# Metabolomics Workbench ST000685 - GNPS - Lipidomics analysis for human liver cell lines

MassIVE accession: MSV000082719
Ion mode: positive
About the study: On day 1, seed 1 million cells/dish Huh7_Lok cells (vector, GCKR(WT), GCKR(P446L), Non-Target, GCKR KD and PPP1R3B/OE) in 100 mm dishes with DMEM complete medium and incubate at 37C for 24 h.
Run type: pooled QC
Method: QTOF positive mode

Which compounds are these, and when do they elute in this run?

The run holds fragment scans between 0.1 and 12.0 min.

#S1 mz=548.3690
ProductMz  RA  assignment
548.3701  100  precursor
184.0727  23  C5H15NO4P+
489.2383  18
104.1070  9  C5H14NO+
530.3615  8  C28H53NO6P+ (loss of H2O)
86.0966  1  C5H12N+
124.9988  1  C2H6O4P+
546.6124  1
365.3046  1
162.9548  1
258.1094  1
488.3132  1
Annotation: Level 3: LPC 20:2 | C28H54NO7P | [M+H]+. Retention time: 1.9 min.

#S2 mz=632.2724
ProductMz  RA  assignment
615.2443  100  C33H35N4O8+ (loss of NH3)
300.1414  49
514.2143  41  C26H32N3O8+
299.1379  40  C17H19N2O3+
614.2300  36
315.1335  34  C17H19N2O4+
299.1013  26  C16H15N2O4+
513.2118  19  C29H29N4O5+
600.2509  19
586.2394  15  C32H34N4O7+•
598.2179  12
346.1476  10
273.1205  10
345.1436  9  C18H21N2O5+
302.1207  9
315.0973  8  C16H15N2O5+
316.1006  7
325.1245  7
286.1288  7
327.1336  6  C18H19N2O4+
425.1330  6  C22H21N2O7+
596.2225  6
559.2084  6  C31H31N2O8+ (loss of C2H7N3)
572.2205  6
471.1954  5
496.2097  5
630.2042  5
588.2514  5
Annotation: The ion is C33H38N5O8+. Another ion of the same compound would help confirm this. Retention time: 0.4 min.

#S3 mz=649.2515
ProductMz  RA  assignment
649.2498  100  precursor
299.1388  26  C17H19N2O3+
301.1177  21  C16H17N2O4+
631.2372  10  C33H35N4O9+ (loss of H2O)
531.2214  9
513.2150  7
349.1375  6  C17H21N2O6+
589.2311  6  C31H33N4O8+ (loss of C2H4O2)
445.1617  6
427.1483  5
231.1122  5  C13H15N2O2+
331.1286  5  C17H19N2O5+
319.1273  5  C16H19N2O5+
571.2200  4  C31H31N4O7+ (loss of C2H6O3)
255.1109  4  C15H15N2O2+
429.1660  4
283.1072  3  C16H15N2O3+
613.2273  3  C33H33N4O8+ (loss of 2 H2O)
241.0965  2  C14H13N2O2+
632.2365  2
532.2086  2  C29H30N3O7+
341.1147  2
315.0963  2  C16H15N2O5+
327.1369  2
289.1181  2  C15H17N2O4+
315.1285  2
399.1521  1
549.2379  1
Annotation: Likely formula C33H36N4O10 ([M+H]+, ion C33H37N4O10+). Retention time: 0.4 min.

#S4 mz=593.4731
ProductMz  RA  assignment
593.4789  100  precursor
575.4682  56  C36H63O5+ (loss of H2O)
557.4551  26  C36H61O4+ (loss of 2 H2O)
533.3491  14
279.2339  7
539.4461  7  C36H59O3+ (loss of 3 H2O)
389.3401  6  C26H45O2+
576.4834  6
461.3635  6  C29H49O4+
435.3532  6
403.3595  5
558.4619  5
521.4361  4  C36H57O2+ (loss of H8O4)
173.1295  4
463.3395  3  C28H47O5+
277.2177  3  C18H29O2+
463.3544  3
295.2249  3  C18H31O3+
475.3713  2
447.3428  2  C28H47O4+
447.3130  2
535.2889  2
104.1070  2
463.3048  2
167.1039  2
399.3275  2
391.3525  2
319.2650  2
Annotation: The ion is C36H65O6+. Retention time: 1.9 min.

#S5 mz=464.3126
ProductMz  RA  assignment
464.3120  100  precursor
292.2993  17  C20H38N+
310.3114  14  C20H40NO+
446.3012  10  C23H45NO5P+ (loss of H2O)
447.3310  4
390.2784  3  C20H41NO4P+ (loss of C3H6O2)
446.3683  2
171.1380  1  C10H19O2+
198.0529  1  C5H13NO5P+
155.0100  1  C3H8O5P+
317.2169  1
173.0180  1
223.1668  1
429.3320  1
Annotation: [M+H]+ of LPE O-18:2, C23H46NO6P. Retention time: 2.2 min.

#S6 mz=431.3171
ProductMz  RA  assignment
431.3145  100  precursor
395.2938  29  C27H39O2+ (loss of 2 H2O)
413.3050  13  C27H41O3+ (loss of H2O)
377.2826  8  C27H37O+ (loss of 3 H2O)
269.1903  7  C19H25O+
297.2229  5  C21H29O+
367.2985  4  C26H39O+ (loss of CH2O2 + H2O)
177.1283  4  C12H17O+
243.1752  4  C17H23O+
133.1039  3
355.2631  3  C24H35O2+ (loss of C3H8O2)
297.1338  3
414.1935  3
311.1847  2
358.1319  2
371.2037  2
413.1876  2
251.1407  2
215.1426  2  C15H19O+
271.2040  2  C19H27O+
97.0647  2  C6H9O+
413.3391  2
173.1371  2
121.1000  1  C9H13+
133.0654  1  C9H9O+
357.1254  1
135.0809  1  C9H11O+
125.0596  1  C7H9O2+
Annotation: The ion is C27H43O4+. Retention time: 0.7 min.

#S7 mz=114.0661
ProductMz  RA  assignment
114.0648  100  precursor
86.0722  18  C3H8N3+ (loss of CO)
79.0519  2
72.0409  2
Annotation: Likely formula C4H7N3O ([M+H]+, ion C4H8N3O+). Retention time: 0.4 min.
Structure candidates for C4H7N3O [M+H]+, most likely first: Creatinine, CN1CC(=O)NC1=N, p=0.27 | 4-methyl-1,5-dihydro-1,2,4-triazole-3-carbaldehyde, CN1CNN=C1C=O, p=0.04 | none of these, p=0.69

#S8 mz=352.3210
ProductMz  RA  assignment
352.3210  100  precursor
335.2943  57  C22H39O2+ (loss of NH3)
74.0973  7  C4H12N+
95.0855  6  C7H11+
317.2827  6  C22H37O+ (loss of H2O + NH3)
81.0703  5  C6H9+
123.1168  4  C9H15+
109.1013  3  C8H13+
67.0550  3  C5H7+
135.1165  3  C10H15+
307.2987  3  C21H39O+ (loss of CH3NO)
299.2734  3  C22H35+ (loss of 2 H2O + NH3)
137.1315  2  C10H17+
69.0707  2
161.1317  2
121.1002  2
195.1744  2
83.0865  2
251.1999  2
141.1266  2
209.1883  1
179.1427  1
223.1695  1
334.3126  1
201.1628  1
97.1019  1
79.0545  1
279.2316  1
Annotation: The ion is C22H42NO2+. Retention time: 2.1 min.

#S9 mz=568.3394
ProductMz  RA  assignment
568.3394  100  precursor
184.0732  27  C5H15NO4P+
550.3297  10  C30H49NO6P+ (loss of H2O)
104.1074  6  C5H14NO+
509.2547  3
124.9994  1  C2H6O4P+
86.0968  1
566.5214  1
508.2507  1
258.1098  1
385.2716  1
Annotation: Fragments are those of a lysophosphatidylcholine. Mass fits LPC 22:6, C30H50NO7P, as [M+H]+. Retention time: 1.3 min.

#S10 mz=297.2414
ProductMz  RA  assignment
297.2408  100  precursor
279.2306  73  C18H31O2+ (loss of H2O)
183.1356  19
261.2210  16  C18H29O+ (loss of 2 H2O)
237.1775  12
147.1170  11  C11H15+
243.2069  11
279.2003  10
185.1353  10
95.0850  10  C7H11+
265.2139  9  C17H29O2+ (loss of CH4O)
149.1288  9
81.0733  8
150.0262  8
233.2225  7
135.1159  6  C10H15+
107.0840  6
121.1008  6  C9H13+
83.0885  6
93.0725  5
123.1200  5
256.9639  5
251.1640  5
237.1474  5
165.1277  5  C11H17O+
187.1441  4
177.1324  4
149.0240  4
Annotation: The ion is C18H33O3+. Retention time: 0.9 min.

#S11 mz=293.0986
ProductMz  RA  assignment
293.0983  100  precursor
160.0597  95  C6H10NO4+ from *CCN(CC(=O)O)CC(=O)O
132.0648  60  C5H10NO3+
247.0915  10  C9H15N2O6+ (loss of CH2O2)
86.0609  8  C4H8NO+
114.0548  8  C5H8NO2+
74.0602  5  C3H8NO+
88.0395  5  C3H6NO2+
56.0524  3
102.0542  2  C4H8NO2+
60.0457  2
104.0709  1  C4H10NO2+
275.0933  1
275.1148  1
Annotation: Putatively EDTA (C10H16N2O8, [M+H]+): O=C(O)CN(CCN(CC(=O)O)CC(=O)O)CC(=O)O A positional isomer or stereoisomer could give the same spectrum. Retention time: 0.3 min.

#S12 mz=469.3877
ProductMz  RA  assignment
469.3879  100  precursor
433.3676  81  C28H49O3+ (loss of 2 H2O)
415.3578  73  C28H47O2+ (loss of 3 H2O)
291.2309  16
397.3443  14  C28H45O+ (loss of H8O4)
367.3558  13  C24H47O2+
451.3783  13  C28H51O4+ (loss of H2O)
349.1650  10
349.3473  7  C24H45O+
263.2363  7  C18H31O+
405.3705  7  C27H49O2+ (loss of CH2O2 + H2O)
367.1782  4
379.3329  4  C28H43+ (loss of H10O5)
245.2260  3  C18H29+
147.1192  3
131.0835  3
327.2535  3
151.1104  3
193.1567  3
119.0848  2
293.2766  2
409.3631  2
247.2443  2
149.1332  2
133.1000  2
85.0299  2
333.2800  2
331.3334  2
Annotation: Likely formula C28H52O5 ([M+H]+, ion C28H53O5+). Retention time: 1.4 min.

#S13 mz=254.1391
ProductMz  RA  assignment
254.1376  100  precursor
219.1010  26  C13H15O3+ (loss of H2O + NH3)
191.1049  23  C12H15O2+ (loss of CH5NO2)
163.0746  11  C10H11O2+ (loss of C3H9NO2)
145.1007  9  C11H13+
173.0966  8  C12H13O+ (loss of CH7NO3)
149.0227  7
236.0969  5
136.0812  3
131.0835  3
115.0519  2
105.0663  2
164.0707  2  C9H10NO2+ (loss of C4H10O2)
152.0582  2
107.0481  2  C7H7O+
236.0357  2
92.0495  2
117.0660  1
179.0412  1
156.0128  1
140.0327  1
208.0942  1
105.0331  1  C7H5O+
194.1220  1
154.0509  1
130.0249  1
123.0419  1
106.0851  1
Annotation: Best structure, with high confidence: Ibuprofen carboxy acid, CC(Cc1ccc(C(C)C(=O)O)cc1)C(=O)O (C13H16O4, [M+NH4]+). Retention time: 0.3 min.
Structure candidates for C13H16O4 [M+NH4]+, most likely first: Ibuprofen carboxy acid, CC(Cc1ccc(C(C)C(=O)O)cc1)C(=O)O, p=0.95 | none of these, p=0.05

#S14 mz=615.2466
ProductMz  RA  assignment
615.2466  100  precursor
597.2360  44  C33H33N4O7+ (loss of H2O)
315.1342  24  C17H19N2O4+
524.2051  11
301.1177  8  C16H17N2O4+
297.1227  6  C17H17N2O3+
299.1390  6  C17H19N2O3+
287.1386  5  C16H19N2O3+
283.1070  4  C16H15N2O3+
255.1116  4  C15H15N2O2+
299.1041  4
241.0965  3  C14H13N2O2+
542.2161  3  C32H32NO7+ (loss of CH3N3O)
555.2253  2  C31H31N4O6+ (loss of C2H4O2)
269.1272  2  C16H17N2O2+
329.1136  2  C17H17N2O5+
227.1176  2  C14H15N2O+
569.2406  2  C32H33N4O6+ (loss of CH2O2)
525.2151  2  C30H29N4O5+ (loss of C3H6O3)
579.2240  2  C33H31N4O6+ (loss of 2 H2O)
313.1181  2  C17H17N2O4+
537.2125  1
327.1334  1
285.1228  1
273.1219  1
253.0958  1
325.1215  1
251.1177  1
Annotation: Likely formula C33H34N4O8 ([M+H]+, ion C33H35N4O8+). Likely class: Tetrapyrroles and derivatives. Retention time: 0.4 min.

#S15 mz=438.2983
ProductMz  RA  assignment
438.2991  100  precursor
266.2850  34  C18H36N+
284.2953  17  C18H38NO+
420.2876  15  C21H43NO5P+ (loss of H2O)
421.3553  6
239.1488  4
378.1310  2
364.2599  2  C18H39NO4P+ (loss of C3H6O2)
133.0867  2
420.3543  2
403.3211  1
155.0098  1  C3H8O5P+
395.2572  1
261.0436  1
89.0603  1
364.2812  1
421.3319  1
98.9816  1
337.2043  1
396.1412  1
Annotation: C21H44NO6P, [M+H]+: LPE O-16:1 or an isomer (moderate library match). Double-bond position and branching are not determined. Retention time: 2.1 min.

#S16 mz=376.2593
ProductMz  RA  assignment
376.2599  100  precursor
302.1868  22  C17H24N3O2+ (loss of C4H10O)
293.1865  13  C16H25N2O3+ (loss of C5H9N)
292.2024  13  C16H26N3O2+ (loss of C5H8O)
209.1282  9  C11H17N2O2+
275.1759  8  C16H23N2O2+
218.1283  4  C12H16N3O+
358.2495  3  C21H32N3O2+ (loss of H2O)
57.0722  3
219.1126  2  C12H15N2O2+
125.0704  2  C6H9N2O+
208.1439  2  C11H18N3O+
126.0550  2  C6H8NO2+
191.1176  1  C11H15N2O+
210.1125  1  C11H16NO3+
274.1917  1
343.2260  1
260.1517  1
Annotation: The ion is C21H34N3O3+. Retention time: 0.7 min.

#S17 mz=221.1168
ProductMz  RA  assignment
221.1162  100  precursor
161.0949  91  C11H13O+ (loss of C2H4O2)
137.0598  21  C8H9O2+ (loss of C5H8O)
121.0634  17  C8H9O+
146.0750  13
163.0706  12
105.0701  12  C8H9+
203.1049  12  C13H15O2+ (loss of H2O)
175.1119  12  C12H15O+ (loss of CH2O2)
165.0565  9
105.0328  8  C7H5O+
179.1046  8
119.0856  8  C9H11+
128.0611  7
133.0981  7
123.0787  5
193.1205  5  C12H17O2+ (loss of CO)
91.0604  4
115.0547  4  C9H7+
193.1548  3
77.0386  3
145.0623  3
57.0701  3
102.9678  2
95.0519  2
175.1469  2
131.0472  1
117.0688  1
Annotation: The ion is C13H17O3+. Retention time: 1.0 min.

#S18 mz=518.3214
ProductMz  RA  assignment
459.2492  100  C21H41NaO7P+ (loss of C3H9N)
518.3224  85  precursor
104.1076  14  C5H14NO+
313.2738  14  C19H37O3+
146.9812  9  C2H5NaO4P+
415.2222  3
86.0969  2  C5H12N+
516.6591  2
Annotation: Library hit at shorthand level: LPC 16:0 | C24H50NO7P | [M+Na]+. The spectrum gives chain length, not branching or attachment site. Retention time: 1.6 min.

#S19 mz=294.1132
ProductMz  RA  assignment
294.1119  100  precursor
276.1014  63  C18H14NO2+ (loss of H2O)
103.0541  26  C8H7+
114.8925  25
234.0911  20  C16H12NO+ from *Cc1nc(-c2ccccc2)c(-c2ccccc2)o1
112.8946  13
206.0960  11  C15H12N+ (loss of C3H4O3)
161.0962  10
157.0489  7
277.1798  5
136.9385  4
221.1185  3
203.1058  3
117.0705  3  C9H9+
277.1285  2
77.0398  2
195.9906  2
137.9427  1
138.9370  1
115.0537  1
212.0770  1
212.8676  1
165.0672  1
195.9749  1
152.0467  1
167.0701  1
57.0759  1
277.0589  1
Annotation: Best structure, with high confidence: oxaprozin, O=C(O)CCc1nc(-c2ccccc2)c(-c2ccccc2)o1 (C18H15NO3, [M+H]+). Likely class: Azoles. Retention time: 0.4 min.
Structure candidates for C18H15NO3 [M+H]+, most likely first: oxaprozin, O=C(O)CCc1nc(-c2ccccc2)c(-c2ccccc2)o1, p=0.97 | none of these, p=0.03
